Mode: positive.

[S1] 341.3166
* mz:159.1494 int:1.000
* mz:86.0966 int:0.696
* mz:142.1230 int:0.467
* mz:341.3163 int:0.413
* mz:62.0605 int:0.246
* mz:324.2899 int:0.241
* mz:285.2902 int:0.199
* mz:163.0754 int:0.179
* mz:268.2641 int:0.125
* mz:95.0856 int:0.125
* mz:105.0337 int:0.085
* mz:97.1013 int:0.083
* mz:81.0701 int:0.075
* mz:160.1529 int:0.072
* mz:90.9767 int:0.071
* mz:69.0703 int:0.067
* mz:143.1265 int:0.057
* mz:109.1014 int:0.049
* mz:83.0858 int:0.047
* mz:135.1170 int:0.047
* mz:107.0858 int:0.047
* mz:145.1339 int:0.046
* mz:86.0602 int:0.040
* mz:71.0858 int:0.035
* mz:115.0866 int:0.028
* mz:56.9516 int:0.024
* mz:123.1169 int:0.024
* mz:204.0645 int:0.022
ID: Likely formula C20H40N2O2 ([M+H]+, ion C20H41N2O2+). Likely class: Carboximidic acids and derivatives. Eluted at 319 s.
Fragment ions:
- 62.0605: C2H8NO+
- 69.0703: C5H9+
- 81.0701: C6H9+
- 83.0858: C6H11+
- 86.0966: C5H12N+
- 95.0856: C7H11+
- 97.1013: C7H13+
- 105.0337: C7H5O+
- 107.0858: C8H11+
- 109.1014: C8H13+
- 135.1170: C10H15+
- 142.1230: C8H16NO+
- 145.1339: C7H17N2O+
- 159.1494: C8H19N2O+
- 268.2641: C17H34NO+ (loss of C3H7NO)
- 285.2902: C17H37N2O+ (loss of C3H4O)
- 324.2899: C20H38NO2+ (loss of NH3)
- 341.3163: C20H41N2O2+ precursor
Structure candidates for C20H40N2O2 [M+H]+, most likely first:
- CCCCCCCCCCCC(=O)NCCCCCNC(=O)CC (in silico): 13%
- other: 87%

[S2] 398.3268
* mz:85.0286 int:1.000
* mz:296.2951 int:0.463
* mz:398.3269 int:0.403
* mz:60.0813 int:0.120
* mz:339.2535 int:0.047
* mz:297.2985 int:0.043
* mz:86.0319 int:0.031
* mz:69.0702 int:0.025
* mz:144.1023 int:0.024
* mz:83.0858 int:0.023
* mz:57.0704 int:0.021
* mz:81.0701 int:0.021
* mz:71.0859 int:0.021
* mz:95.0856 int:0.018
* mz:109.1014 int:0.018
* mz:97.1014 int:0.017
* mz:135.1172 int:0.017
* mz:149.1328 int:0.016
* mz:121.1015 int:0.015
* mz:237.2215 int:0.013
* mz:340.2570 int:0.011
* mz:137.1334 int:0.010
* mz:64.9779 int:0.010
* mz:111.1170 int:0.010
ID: Lipid: CAR 16:1 (C23H43NO4, [M+H]+). Eluted at 319 s.
Fragment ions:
- 60.0813: C3H10N+
- 85.0286: C4H5O2+
- 296.2951: C19H38NO+
- 339.2535: C20H35O4+ (loss of C3H9N)
- 398.3269: C23H44NO4+ precursor

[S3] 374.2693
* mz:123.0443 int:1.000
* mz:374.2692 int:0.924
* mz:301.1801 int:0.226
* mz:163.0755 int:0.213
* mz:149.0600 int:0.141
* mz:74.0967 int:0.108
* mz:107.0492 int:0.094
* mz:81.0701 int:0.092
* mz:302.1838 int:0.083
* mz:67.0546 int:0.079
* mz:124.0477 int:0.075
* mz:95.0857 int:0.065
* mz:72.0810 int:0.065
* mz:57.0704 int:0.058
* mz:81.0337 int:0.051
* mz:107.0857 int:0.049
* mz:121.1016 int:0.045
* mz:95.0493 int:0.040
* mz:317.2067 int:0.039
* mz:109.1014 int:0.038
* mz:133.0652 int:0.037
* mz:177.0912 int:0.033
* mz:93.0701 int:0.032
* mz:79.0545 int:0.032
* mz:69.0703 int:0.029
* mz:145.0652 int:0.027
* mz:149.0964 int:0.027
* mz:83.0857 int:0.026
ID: Likely formula C23H35NO3 ([M+H]+, ion C23H36NO3+). Likely class: Phenols. Eluted at 320 s.
Fragment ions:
- 57.0704: C4H9+
- 67.0546: C5H7+
- 72.0810: C4H10N+
- 74.0967: C4H12N+
- 81.0337: C5H5O+
- 81.0701: C6H9+
- 95.0493: C6H7O+
- 95.0857: C7H11+
- 107.0492: C7H7O+
- 107.0857: C8H11+
- 121.1016: C9H13+
- 123.0443: C7H7O2+
- 149.0600: C9H9O2+
- 163.0755: C10H11O2+
- 301.1801: C19H25O3+ (loss of C4H11N)
- 374.2692: C23H36NO3+ precursor
Structure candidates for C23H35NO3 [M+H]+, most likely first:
- CC(C)CNC(=O)C=CC=CCCCCCCCCc1ccc(O)c(O)c1 (in silico): 20%
- other: 80%

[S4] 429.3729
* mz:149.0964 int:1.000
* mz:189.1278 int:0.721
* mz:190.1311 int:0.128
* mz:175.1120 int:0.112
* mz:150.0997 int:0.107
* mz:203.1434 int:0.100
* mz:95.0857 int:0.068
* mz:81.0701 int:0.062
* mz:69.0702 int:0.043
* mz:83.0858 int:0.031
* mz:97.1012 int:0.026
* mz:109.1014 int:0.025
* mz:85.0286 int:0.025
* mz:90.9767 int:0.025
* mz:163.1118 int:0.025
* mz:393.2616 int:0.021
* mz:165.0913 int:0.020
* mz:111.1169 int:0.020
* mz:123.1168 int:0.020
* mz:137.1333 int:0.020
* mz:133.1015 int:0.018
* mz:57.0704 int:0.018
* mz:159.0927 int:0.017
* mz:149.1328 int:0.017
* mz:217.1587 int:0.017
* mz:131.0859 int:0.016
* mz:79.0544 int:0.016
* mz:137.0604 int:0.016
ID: Composition C29H49O2+; not identified further. Likely class: Prenol lipids. Eluted at 321 s.
Fragment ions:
- 69.0702: C5H9+
- 81.0701: C6H9+
- 95.0857: C7H11+
- 149.0964: C10H13O+
- 175.1120: C12H15O+
- 189.1278: C13H17O+
- 203.1434: C14H19O+
Structure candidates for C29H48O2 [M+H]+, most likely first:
- CC(C)=CCCC(C)CCCC(C)CCCC1(C)CCc2c(C)c(O)c(C)c(C)c2O1: 9%
- Cc1cc(C)c2c(c1C)OC(C)(CCCC(C)CCCC(C)CCCC1(C)CO1)CC2 (in silico): 6%
- Cc1cc(C)c2c(c1C)OC(C)(CCCC(C)CCCC(C)CCCC(C)C=O)CC2 (in silico): 4%
- other: 81%

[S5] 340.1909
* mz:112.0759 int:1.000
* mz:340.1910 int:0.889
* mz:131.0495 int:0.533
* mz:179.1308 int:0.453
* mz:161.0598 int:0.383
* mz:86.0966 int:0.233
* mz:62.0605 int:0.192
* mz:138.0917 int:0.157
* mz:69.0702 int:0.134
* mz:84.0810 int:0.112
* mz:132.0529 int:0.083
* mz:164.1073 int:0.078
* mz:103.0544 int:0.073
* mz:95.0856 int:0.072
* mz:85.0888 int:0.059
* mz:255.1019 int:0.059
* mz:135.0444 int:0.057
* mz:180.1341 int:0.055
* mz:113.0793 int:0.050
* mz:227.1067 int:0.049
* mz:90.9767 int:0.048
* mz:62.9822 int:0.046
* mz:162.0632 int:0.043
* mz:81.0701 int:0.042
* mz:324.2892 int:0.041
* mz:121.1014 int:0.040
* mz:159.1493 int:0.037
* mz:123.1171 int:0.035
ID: Composition C21H26NO3+; not identified further. Likely class: Benzodioxoles. Eluted at 325 s.
Fragment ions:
- 62.0605: C2H8NO+
- 69.0702: C5H9+
- 81.0701: C6H9+
- 84.0810: C5H10N+
- 86.0966: C5H12N+
- 95.0856: C7H11+
- 103.0544: C8H7+
- 112.0759: C6H10NO+
- 131.0495: C9H7O+
- 135.0444: C8H7O2+
- 138.0917: C8H12NO+
- 161.0598: C10H9O2+
- 164.1073: C10H14NO+
- 179.1308: C11H17NO+•
- 227.1067: C15H15O2+
- 255.1019: C16H15O3+ (loss of C5H11N)
- 340.1910: C21H26NO3+ precursor

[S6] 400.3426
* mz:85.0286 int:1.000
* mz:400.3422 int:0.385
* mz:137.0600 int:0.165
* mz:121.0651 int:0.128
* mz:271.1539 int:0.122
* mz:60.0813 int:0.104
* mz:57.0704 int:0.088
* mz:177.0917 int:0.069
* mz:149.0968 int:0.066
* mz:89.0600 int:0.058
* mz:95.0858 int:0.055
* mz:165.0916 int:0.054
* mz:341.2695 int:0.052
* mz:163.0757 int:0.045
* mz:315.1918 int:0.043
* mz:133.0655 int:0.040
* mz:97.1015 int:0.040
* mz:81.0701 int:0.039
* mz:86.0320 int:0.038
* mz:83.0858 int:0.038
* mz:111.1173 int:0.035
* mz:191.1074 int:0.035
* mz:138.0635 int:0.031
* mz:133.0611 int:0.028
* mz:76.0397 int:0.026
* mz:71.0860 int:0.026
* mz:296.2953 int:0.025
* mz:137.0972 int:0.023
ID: acylcarnitine; CAR 16:0; C23H45NO4; [M+H]+. Eluted at 332 s.
Fragment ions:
- 57.0704: C4H9+
- 60.0813: C3H10N+
- 85.0286: C4H5O2+
- 95.0858: C7H11+
- 121.0651: C8H9O+
- 133.0655: C9H9O+
- 137.0600: C8H9O2+
- 149.0968: C10H13O+
- 163.0757: C10H11O2+
- 165.0916: C10H13O2+
- 177.0917: C11H13O2+
- 341.2695: C20H37O4+ (loss of C3H9N)
- 400.3422: C23H46NO4+ precursor

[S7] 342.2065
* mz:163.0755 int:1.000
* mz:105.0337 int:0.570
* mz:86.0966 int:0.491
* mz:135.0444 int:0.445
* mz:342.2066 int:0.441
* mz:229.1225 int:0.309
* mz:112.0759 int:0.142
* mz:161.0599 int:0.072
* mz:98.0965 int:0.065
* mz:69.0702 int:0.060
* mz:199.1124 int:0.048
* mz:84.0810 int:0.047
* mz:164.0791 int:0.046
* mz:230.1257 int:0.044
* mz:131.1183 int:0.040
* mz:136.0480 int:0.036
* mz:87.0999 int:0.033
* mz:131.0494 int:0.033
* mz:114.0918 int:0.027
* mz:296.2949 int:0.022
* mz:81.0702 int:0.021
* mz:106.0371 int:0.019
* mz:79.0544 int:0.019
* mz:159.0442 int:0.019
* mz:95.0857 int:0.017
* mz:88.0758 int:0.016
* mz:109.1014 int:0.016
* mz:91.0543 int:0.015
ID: Composition C21H28NO3+; not identified further. Likely class: Benzodioxoles. Eluted at 332 s.
Fragment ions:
- 69.0702: C5H9+
- 84.0810: C5H10N+
- 86.0966: C5H12N+
- 98.0965: C6H12N+
- 105.0337: C7H5O+
- 112.0759: C6H10NO+
- 135.0444: C8H7O2+
- 161.0599: C10H9O2+
- 163.0755: C10H11O2+
- 199.1124: C14H15O+
- 229.1225: C15H17O2+
- 342.2066: C21H28NO3+ precursor

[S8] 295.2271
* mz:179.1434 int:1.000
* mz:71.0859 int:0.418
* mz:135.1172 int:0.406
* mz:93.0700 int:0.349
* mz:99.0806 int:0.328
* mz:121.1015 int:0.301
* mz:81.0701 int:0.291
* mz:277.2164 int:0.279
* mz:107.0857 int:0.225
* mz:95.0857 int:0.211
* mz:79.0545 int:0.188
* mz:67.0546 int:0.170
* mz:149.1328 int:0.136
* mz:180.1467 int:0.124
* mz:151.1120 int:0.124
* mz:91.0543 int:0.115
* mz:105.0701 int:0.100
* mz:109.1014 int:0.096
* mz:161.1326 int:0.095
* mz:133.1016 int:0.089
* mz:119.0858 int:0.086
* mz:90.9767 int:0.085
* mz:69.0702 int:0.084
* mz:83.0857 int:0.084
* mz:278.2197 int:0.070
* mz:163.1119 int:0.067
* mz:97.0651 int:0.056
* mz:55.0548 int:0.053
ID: C18H30O3, seen as [M+H]+: FA 18:3;O. Only the carbons, unsaturation and extra oxygens of the chain are known. (fatty acid). Eluted at 334 s.
Fragment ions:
- 55.0548: C4H7+
- 67.0546: C5H7+
- 69.0702: C5H9+
- 71.0859: C5H11+
- 79.0545: C6H7+
- 81.0701: C6H9+
- 83.0857: C6H11+
- 91.0543: C7H7+
- 93.0700: C7H9+
- 95.0857: C7H11+
- 97.0651: C6H9O+
- 99.0806: C6H11O+
- 105.0701: C8H9+
- 107.0857: C8H11+
- 109.1014: C8H13+
- 119.0858: C9H11+
- 121.1015: C9H13+
- 133.1016: C10H13+
- 135.1172: C10H15+
- 149.1328: C11H17+
- 151.1120: C10H15O+
- 161.1326: C12H17+
- 163.1119: C11H15O+
- 179.1434: C12H19O+
- 277.2164: C18H29O2+ (loss of H2O)

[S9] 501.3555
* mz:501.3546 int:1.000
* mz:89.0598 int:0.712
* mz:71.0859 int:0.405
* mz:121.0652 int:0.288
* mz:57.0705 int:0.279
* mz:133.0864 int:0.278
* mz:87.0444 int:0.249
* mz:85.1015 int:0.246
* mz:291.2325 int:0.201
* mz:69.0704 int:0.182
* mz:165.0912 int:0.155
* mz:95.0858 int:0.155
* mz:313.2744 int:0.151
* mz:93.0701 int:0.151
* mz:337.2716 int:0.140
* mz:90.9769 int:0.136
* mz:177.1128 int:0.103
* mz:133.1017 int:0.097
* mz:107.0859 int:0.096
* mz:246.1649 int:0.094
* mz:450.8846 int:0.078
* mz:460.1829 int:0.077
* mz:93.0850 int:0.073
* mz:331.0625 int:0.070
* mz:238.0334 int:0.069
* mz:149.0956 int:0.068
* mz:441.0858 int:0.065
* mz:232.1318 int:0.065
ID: Likely formula C29H50O5 ([M+Na]+, ion C29H50NaO5+). Likely class: Prenol lipids. This ion alone may not settle the call. Eluted at 339 s.
Fragment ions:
- 57.0705: C4H9+
- 69.0704: C5H9+
- 71.0859: C5H11+
- 85.1015: C6H13+
- 87.0444: C4H7O2+
- 93.0701: C7H9+
- 95.0858: C7H11+
- 107.0859: C8H11+
- 121.0652: C8H9O+
- 133.1017: C10H13+
- 149.0956: C10H13O+
- 165.0912: C10H13O2+
- 291.2325: C19H31O2+
- 313.2744: C19H37O3+
- 337.2716: C19H38NaO3+
- 501.3546: C29H50NaO5+ precursor

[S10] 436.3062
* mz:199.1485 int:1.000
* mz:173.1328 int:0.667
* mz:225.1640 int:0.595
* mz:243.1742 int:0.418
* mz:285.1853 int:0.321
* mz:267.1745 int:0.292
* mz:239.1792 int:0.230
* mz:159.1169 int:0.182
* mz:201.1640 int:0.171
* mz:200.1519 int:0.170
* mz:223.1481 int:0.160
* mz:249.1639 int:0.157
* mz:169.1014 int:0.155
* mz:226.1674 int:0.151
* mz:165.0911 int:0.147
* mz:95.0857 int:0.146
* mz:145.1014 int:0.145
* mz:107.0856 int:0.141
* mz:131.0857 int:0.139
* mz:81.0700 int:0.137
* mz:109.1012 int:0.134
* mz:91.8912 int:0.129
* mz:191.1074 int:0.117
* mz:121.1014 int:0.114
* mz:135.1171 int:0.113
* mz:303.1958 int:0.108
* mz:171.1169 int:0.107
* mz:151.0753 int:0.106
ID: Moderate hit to Simvastatin, CCC(C)(C)C(=O)OC1CC(C)C=C2C=CC(C)C(CCC3CC(O)CC(=O)O3)C21; C25H38O5 as [M+NH4]+. The formula is firmer than the structure. Belongs to Organoheterocyclic compounds / Lactones. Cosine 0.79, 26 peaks. Eluted at 344 s.
Fragment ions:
- 81.0700: C6H9+
- 95.0857: C7H11+
- 107.0856: C8H11+
- 121.1014: C9H13+
- 131.0857: C10H11+
- 145.1014: C11H13+
- 159.1169: C12H15+
- 169.1014: C13H13+
- 171.1169: C13H15+
- 173.1328: C13H17+
- 191.1074: C12H15O2+
- 199.1485: C15H19+
- 201.1640: C15H21+
- 223.1481: C17H19+
- 225.1640: C17H21+
- 239.1792: C18H23+
- 243.1742: C17H23O+
- 303.1958: C19H27O3+

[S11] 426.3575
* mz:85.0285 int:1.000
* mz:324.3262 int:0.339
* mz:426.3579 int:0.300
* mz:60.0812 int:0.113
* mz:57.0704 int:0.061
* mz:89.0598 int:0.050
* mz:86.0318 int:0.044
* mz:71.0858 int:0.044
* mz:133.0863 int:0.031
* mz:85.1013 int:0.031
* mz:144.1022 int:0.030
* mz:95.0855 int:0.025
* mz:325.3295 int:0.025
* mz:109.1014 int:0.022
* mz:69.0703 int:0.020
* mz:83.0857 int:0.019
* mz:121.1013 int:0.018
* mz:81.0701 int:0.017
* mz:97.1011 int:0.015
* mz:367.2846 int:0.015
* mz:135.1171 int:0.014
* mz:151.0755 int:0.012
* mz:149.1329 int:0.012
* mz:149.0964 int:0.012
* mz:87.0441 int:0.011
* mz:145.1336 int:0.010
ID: Lipid: CAR 18:1 (C25H47NO4, [M+H]+). The chain is known only by its carbons and double bonds. Eluted at 350 s.
Fragment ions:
- 57.0704: C4H9+
- 60.0812: C3H10N+
- 71.0858: C5H11+
- 85.0285: C4H5O2+
- 324.3262: C21H42NO+
- 426.3579: C25H48NO4+ precursor

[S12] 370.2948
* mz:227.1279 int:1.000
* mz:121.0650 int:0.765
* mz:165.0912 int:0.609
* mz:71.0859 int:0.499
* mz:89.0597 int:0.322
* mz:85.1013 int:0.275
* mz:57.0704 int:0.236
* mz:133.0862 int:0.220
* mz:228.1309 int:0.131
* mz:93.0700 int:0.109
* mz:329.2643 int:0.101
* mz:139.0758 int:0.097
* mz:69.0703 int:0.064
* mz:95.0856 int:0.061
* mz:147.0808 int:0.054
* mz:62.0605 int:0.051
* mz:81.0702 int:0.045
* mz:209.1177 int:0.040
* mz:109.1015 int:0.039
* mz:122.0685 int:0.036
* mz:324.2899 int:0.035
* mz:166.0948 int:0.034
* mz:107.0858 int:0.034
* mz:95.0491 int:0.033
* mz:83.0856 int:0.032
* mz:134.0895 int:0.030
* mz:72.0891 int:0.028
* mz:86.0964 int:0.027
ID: Composition C21H40NO4+; not identified further. Likely class: Phenol ethers. Eluted at 357 s.
Fragment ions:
- 57.0704: C4H9+
- 69.0703: C5H9+
- 71.0859: C5H11+
- 81.0702: C6H9+
- 85.1013: C6H13+
- 93.0700: C7H9+
- 95.0856: C7H11+
- 121.0650: C8H9O+
- 139.0758: C8H11O2+
- 147.0808: C10H11O+
- 165.0912: C10H13O2+
- 227.1279: C12H19O4+

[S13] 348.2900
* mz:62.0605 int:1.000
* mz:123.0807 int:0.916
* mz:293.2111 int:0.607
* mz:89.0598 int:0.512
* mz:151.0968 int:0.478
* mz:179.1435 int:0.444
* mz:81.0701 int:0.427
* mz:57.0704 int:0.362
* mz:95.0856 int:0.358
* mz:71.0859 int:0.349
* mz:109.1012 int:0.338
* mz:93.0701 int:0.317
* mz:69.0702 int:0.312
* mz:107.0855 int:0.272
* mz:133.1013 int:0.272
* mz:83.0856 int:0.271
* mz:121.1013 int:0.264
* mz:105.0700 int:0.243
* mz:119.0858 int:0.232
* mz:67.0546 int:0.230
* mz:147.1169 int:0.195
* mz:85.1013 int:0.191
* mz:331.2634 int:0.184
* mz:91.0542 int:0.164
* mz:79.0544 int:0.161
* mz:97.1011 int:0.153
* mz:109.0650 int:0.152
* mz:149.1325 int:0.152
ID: NAE 20:4, C22H37NO2, [M+H]+; N-acylethanolamine by its class-specific fragments. Double-bond position and branching are not determined. Eluted at 359 s.
Fragment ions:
- 57.0704: C4H9+
- 62.0605: C2H8NO+
- 67.0546: C5H7+
- 69.0702: C5H9+
- 71.0859: C5H11+
- 79.0544: C6H7+
- 81.0701: C6H9+
- 83.0856: C6H11+
- 85.1013: C6H13+
- 91.0542: C7H7+
- 93.0701: C7H9+
- 95.0856: C7H11+
- 97.1011: C7H13+
- 105.0700: C8H9+
- 107.0855: C8H11+
- 109.0650: C7H9O+
- 109.1012: C8H13+
- 119.0858: C9H11+
- 121.1013: C9H13+
- 123.0807: C8H11O+
- 133.1013: C10H13+
- 147.1169: C11H15+
- 149.1325: C11H17+
- 179.1435: C12H19O+
- 331.2634: C22H35O2+ (loss of NH3)

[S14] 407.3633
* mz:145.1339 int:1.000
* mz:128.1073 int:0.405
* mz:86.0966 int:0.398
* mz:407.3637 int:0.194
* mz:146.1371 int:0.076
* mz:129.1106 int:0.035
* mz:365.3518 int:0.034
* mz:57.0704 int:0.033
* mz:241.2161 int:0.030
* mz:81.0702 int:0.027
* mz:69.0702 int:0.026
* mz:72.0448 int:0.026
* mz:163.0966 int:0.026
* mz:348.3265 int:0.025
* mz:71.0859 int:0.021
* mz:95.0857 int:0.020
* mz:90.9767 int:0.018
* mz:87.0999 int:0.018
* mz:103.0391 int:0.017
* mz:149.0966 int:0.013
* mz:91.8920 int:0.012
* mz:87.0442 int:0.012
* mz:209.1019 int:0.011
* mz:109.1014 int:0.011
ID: Likely formula C25H46N2O2 ([M+H]+, ion C25H47N2O2+). Likely class: Carboximidic acids and derivatives. Eluted at 363 s.
Fragment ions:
- 86.0966: C5H12N+
- 128.1073: C7H14NO+
- 145.1339: C7H17N2O+
- 407.3637: C25H47N2O2+ precursor

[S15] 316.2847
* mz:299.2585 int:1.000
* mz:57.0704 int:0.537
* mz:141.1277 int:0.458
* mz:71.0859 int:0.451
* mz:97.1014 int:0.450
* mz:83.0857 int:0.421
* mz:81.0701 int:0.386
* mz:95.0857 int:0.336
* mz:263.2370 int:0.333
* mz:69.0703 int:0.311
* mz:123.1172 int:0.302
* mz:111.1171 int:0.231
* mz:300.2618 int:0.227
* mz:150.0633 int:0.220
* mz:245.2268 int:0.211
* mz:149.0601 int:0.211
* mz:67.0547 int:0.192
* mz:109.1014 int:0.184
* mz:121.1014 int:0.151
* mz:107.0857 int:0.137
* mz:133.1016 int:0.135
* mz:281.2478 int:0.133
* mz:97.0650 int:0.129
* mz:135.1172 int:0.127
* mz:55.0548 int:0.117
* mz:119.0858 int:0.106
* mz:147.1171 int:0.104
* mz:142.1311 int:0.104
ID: Composition C18H38NO3+; not identified further. Likely class: Fatty Acyls. Eluted at 369 s.
Fragment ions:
- 55.0548: C4H7+
- 57.0704: C4H9+
- 67.0547: C5H7+
- 69.0703: C5H9+
- 71.0859: C5H11+
- 81.0701: C6H9+
- 83.0857: C6H11+
- 95.0857: C7H11+
- 97.0650: C6H9O+
- 97.1014: C7H13+
- 107.0857: C8H11+
- 109.1014: C8H13+
- 111.1171: C8H15+
- 119.0858: C9H11+
- 121.1014: C9H13+
- 123.1172: C9H15+
- 133.1016: C10H13+
- 135.1172: C10H15+
- 141.1277: C9H17O+
- 147.1171: C11H15+
- 245.2268: C18H29+ (loss of H9NO3)
- 263.2370: C18H31O+ (loss of 2 H2O + NH3)
- 281.2478: C18H33O2+ (loss of H2O + NH3)
- 299.2585: C18H35O3+ (loss of NH3)

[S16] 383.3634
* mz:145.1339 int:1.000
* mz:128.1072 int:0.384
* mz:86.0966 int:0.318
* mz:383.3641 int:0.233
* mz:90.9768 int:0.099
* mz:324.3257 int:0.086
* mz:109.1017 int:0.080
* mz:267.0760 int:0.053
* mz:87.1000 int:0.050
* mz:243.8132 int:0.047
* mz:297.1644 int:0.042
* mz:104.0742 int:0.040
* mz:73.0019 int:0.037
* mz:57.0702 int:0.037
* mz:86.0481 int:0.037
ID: Likely formula C23H46N2O2 ([M+H]+, ion C23H47N2O2+). Eluted at 378 s.
Fragment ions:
- 86.0966: C5H12N+
- 109.1017: C8H13+
- 128.1072: C7H14NO+
- 145.1339: C7H17N2O+
- 324.3257: C21H42NO+ (loss of C2H5NO)
- 383.3641: C23H47N2O2+ precursor
Structure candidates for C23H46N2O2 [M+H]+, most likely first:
- CCCCCCCCCCCCCCCC(=O)NCCCCCNC(C)=O (in silico): 19%
- other: 81%

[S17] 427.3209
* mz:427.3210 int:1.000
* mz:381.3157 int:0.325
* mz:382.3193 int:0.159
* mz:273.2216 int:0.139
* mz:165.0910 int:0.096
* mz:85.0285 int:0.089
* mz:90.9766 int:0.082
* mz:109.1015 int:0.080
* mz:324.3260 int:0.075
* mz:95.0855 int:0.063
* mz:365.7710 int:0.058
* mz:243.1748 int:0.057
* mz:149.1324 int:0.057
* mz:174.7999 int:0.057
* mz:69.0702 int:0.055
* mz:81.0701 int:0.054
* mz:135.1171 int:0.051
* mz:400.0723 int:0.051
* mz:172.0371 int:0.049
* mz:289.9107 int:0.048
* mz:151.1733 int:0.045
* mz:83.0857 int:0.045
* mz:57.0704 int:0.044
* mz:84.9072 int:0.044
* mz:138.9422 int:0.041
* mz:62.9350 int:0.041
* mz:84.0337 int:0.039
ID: Composition C28H43O3+; not identified further. Eluted at 401 s.
Fragment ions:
- 57.0704: C4H9+
- 69.0702: C5H9+
- 81.0701: C6H9+
- 83.0857: C6H11+
- 85.0285: C4H5O2+
- 95.0855: C7H11+
- 109.1015: C8H13+
- 135.1171: C10H15+
- 149.1324: C11H17+
- 165.0910: C10H13O2+
- 243.1748: C17H23O+
- 273.2216: C19H29O+
- 381.3157: C27H41O+ (loss of CH2O2)
- 427.3210: C28H43O3+ precursor
Structure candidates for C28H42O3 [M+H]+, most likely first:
- CC(C)CCCC(C)C1CCC2C3CC(=O)C4=CC(=O)C(=CO)CC4(C)C3CCC12C: 10%
- CC(C)=CCCC(C)=CCCC(C)=CCCC(C)(O)CCC1=C(C)C(=O)C=C(C)C1=O: 5%
- other: 85%

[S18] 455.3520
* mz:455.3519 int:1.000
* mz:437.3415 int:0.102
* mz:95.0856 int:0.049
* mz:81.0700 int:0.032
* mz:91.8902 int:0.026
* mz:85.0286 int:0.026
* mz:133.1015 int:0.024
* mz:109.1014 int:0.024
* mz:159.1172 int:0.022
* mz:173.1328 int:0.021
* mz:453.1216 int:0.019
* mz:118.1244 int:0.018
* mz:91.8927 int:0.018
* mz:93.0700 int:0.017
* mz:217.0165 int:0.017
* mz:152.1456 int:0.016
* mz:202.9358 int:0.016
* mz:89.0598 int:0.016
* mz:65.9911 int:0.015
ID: Composition C30H47O3+; not identified further. Eluted at 404 s.
Fragment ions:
- 81.0700: C6H9+
- 85.0286: C4H5O2+
- 93.0700: C7H9+
- 95.0856: C7H11+
- 109.1014: C8H13+
- 133.1015: C10H13+
- 159.1172: C12H15+
- 173.1328: C13H17+
- 437.3415: C30H45O2+ (loss of H2O)
- 455.3519: C30H47O3+ precursor

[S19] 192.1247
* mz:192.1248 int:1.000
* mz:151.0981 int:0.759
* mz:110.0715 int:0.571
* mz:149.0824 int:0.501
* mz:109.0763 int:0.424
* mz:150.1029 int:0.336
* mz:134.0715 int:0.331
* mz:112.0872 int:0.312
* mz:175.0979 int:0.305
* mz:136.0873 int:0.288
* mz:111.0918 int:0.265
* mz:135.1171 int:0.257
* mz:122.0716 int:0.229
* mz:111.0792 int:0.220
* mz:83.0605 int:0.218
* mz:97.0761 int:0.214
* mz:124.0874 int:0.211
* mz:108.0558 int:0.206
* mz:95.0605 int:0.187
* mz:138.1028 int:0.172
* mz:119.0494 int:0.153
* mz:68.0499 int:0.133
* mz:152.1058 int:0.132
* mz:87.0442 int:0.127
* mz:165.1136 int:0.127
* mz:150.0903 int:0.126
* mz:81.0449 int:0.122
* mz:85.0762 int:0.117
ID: Composition C9H14N5+; not identified further. Eluted at 446 s.
Fragment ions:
- 68.0499: C4H6N+
- 81.0449: C4H5N2+
- 83.0605: C4H7N2+
- 85.0762: C4H9N2+
- 95.0605: C5H7N2+ (loss of C4H7N3)
- 97.0761: C5H9N2+ (loss of C4H5N3)
- 108.0558: C5H6N3+ (loss of C4H8N2)
- 109.0763: C6H9N2+ (loss of C3H5N3)
- 110.0715: C5H8N3+ (loss of C4H6N2)
- 111.0918: C6H11N2+ (loss of C3H3N3)
- 112.0872: C5H10N3+ (loss of C4H4N2)
- 122.0716: C6H8N3+ (loss of C3H6N2)
- 124.0874: C6H10N3+ (loss of C3H4N2)
- 134.0715: C7H8N3+ (loss of C2H6N2)
- 136.0873: C7H10N3+ (loss of C2H4N2)
- 138.1028: C7H12N3+ (loss of C2H2N2)
- 149.0824: C7H9N4+ (loss of C2H5N)
- 150.0903: C7H10N4+•
- 150.1029: C8H12N3+ (loss of CH2N2)
- 151.0981: C7H11N4+ (loss of C2H3N)
- 152.1058: C7H12N4+•
- 165.1136: C8H13N4+ (loss of HCN)
- 175.0979: C9H11N4+ (loss of NH3)
- 192.1248: C9H14N5+ precursor

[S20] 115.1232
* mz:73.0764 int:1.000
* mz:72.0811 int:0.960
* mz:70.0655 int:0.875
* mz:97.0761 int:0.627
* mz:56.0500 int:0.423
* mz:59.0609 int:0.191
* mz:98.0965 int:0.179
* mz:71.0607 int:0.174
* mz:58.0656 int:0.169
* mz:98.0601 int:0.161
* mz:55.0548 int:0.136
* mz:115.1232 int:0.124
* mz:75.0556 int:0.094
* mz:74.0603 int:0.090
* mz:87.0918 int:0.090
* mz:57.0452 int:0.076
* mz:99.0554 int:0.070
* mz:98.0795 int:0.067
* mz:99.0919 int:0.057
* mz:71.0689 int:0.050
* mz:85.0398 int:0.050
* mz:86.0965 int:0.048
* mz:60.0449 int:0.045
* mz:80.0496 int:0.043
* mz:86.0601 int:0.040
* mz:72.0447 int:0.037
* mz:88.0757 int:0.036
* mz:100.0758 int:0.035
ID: Likely formula C6H14N2 ([M+H]+, ion C6H15N2+). Eluted at 463 s.
Fragment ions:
- 55.0548: C4H7+ (loss of C2H8N2)
- 56.0500: C3H6N+ (loss of C3H9N)
- 57.0452: C2H5N2+ (loss of C4H10)
- 58.0656: C3H8N+ (loss of C3H7N)
- 59.0609: C2H7N2+ (loss of C4H8)
- 70.0655: C4H8N+ (loss of C2H7N)
- 71.0607: C3H7N2+ (loss of C3H8)
- 72.0811: C4H10N+ (loss of C2H5N)
- 73.0764: C3H9N2+ (loss of C3H6)
- 86.0965: C5H12N+ (loss of CH3N)
- 87.0918: C4H11N2+ (loss of C2H4)
- 98.0965: C6H12N+ (loss of NH3)
- 99.0919: C5H11N2+ (loss of CH4)
- 115.1232: C6H15N2+ precursor

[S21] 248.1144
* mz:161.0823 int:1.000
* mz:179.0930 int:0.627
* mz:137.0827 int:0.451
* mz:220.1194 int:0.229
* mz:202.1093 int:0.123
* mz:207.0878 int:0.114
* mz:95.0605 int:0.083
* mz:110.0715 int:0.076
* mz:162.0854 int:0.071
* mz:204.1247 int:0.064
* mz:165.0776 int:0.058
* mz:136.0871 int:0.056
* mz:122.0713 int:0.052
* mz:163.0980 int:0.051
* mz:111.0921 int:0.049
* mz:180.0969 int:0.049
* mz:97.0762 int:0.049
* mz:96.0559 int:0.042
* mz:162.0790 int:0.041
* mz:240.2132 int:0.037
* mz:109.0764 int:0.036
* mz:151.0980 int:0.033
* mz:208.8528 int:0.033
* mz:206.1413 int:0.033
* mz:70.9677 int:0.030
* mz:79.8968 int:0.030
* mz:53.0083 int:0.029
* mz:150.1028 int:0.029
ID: Best ion formula, uncertain: C11H14N5O2+. Eluted at 472 s.
Fragment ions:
- 95.0605: C5H7N2+
- 96.0559: C4H6N3+
- 97.0762: C5H9N2+
- 110.0715: C5H8N3+
- 111.0921: C6H11N2+
- 122.0713: C6H8N3+
- 136.0871: C7H10N3+
- 137.0827: C6H9N4+
- 161.0823: C8H9N4+ (loss of C3H5NO2)
- 163.0980: C8H11N4+ (loss of C3H3NO2)
- 165.0776: C7H9N4O+ (loss of C4H5NO)
- 179.0930: C8H11N4O+ (loss of C3H3NO)
- 202.1093: C10H12N5+ (loss of CH2O2)
- 204.1247: C10H14N5+ (loss of CO2)
- 207.0878: C9H11N4O2+ (loss of C2H3N)
- 220.1194: C10H14N5O+ (loss of CO)

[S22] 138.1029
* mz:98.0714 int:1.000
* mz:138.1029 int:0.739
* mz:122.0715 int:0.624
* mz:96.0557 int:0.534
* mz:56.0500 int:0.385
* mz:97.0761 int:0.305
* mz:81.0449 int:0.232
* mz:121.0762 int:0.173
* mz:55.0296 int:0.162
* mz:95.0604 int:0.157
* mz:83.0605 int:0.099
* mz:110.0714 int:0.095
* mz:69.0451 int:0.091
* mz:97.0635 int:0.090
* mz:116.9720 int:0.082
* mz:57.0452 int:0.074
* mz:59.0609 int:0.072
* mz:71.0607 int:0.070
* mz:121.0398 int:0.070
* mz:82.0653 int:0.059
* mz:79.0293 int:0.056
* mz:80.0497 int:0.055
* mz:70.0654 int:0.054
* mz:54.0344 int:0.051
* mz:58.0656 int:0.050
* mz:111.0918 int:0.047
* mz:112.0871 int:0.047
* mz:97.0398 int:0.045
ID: Composition C7H12N3+; not identified further. Eluted at 488 s.
Fragment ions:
- 54.0344: C3H4N+ (loss of C4H8N2)
- 55.0296: C2H3N2+ (loss of C5H9N)
- 56.0500: C3H6N+ (loss of C4H6N2)
- 57.0452: C2H5N2+ (loss of C5H7N)
- 58.0656: C3H8N+ (loss of C4H4N2)
- 59.0609: C2H7N2+ (loss of C5H5N)
- 69.0451: C3H5N2+ (loss of C4H7N)
- 70.0654: C4H8N+ (loss of C3H4N2)
- 71.0607: C3H7N2+ (loss of C4H5N)
- 79.0293: C4H3N2+ (loss of C3H9N)
- 80.0497: C5H6N+ (loss of C2H6N2)
- 81.0449: C4H5N2+ (loss of C3H7N)
- 82.0653: C5H8N+ (loss of C2H4N2)
- 83.0605: C4H7N2+ (loss of C3H5N)
- 95.0604: C5H7N2+ (loss of C2H5N)
- 96.0557: C4H6N3+ (loss of C3H6)
- 97.0761: C5H9N2+ (loss of C2H3N)
- 98.0714: C4H8N3+ (loss of C3H4)
- 110.0714: C5H8N3+ (loss of C2H4)
- 111.0918: C6H11N2+ (loss of HCN)
- 112.0871: C5H10N3+ (loss of C2H2)
- 121.0762: C7H9N2+ (loss of NH3)
- 122.0715: C6H8N3+ (loss of CH4)
- 138.1029: C7H12N3+ precursor

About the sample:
Organism: Homo sapiens
MS platform: Q Exactive
Study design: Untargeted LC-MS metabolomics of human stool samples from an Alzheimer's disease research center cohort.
Material: stool
Title: U19 Stanford ADRC Samples
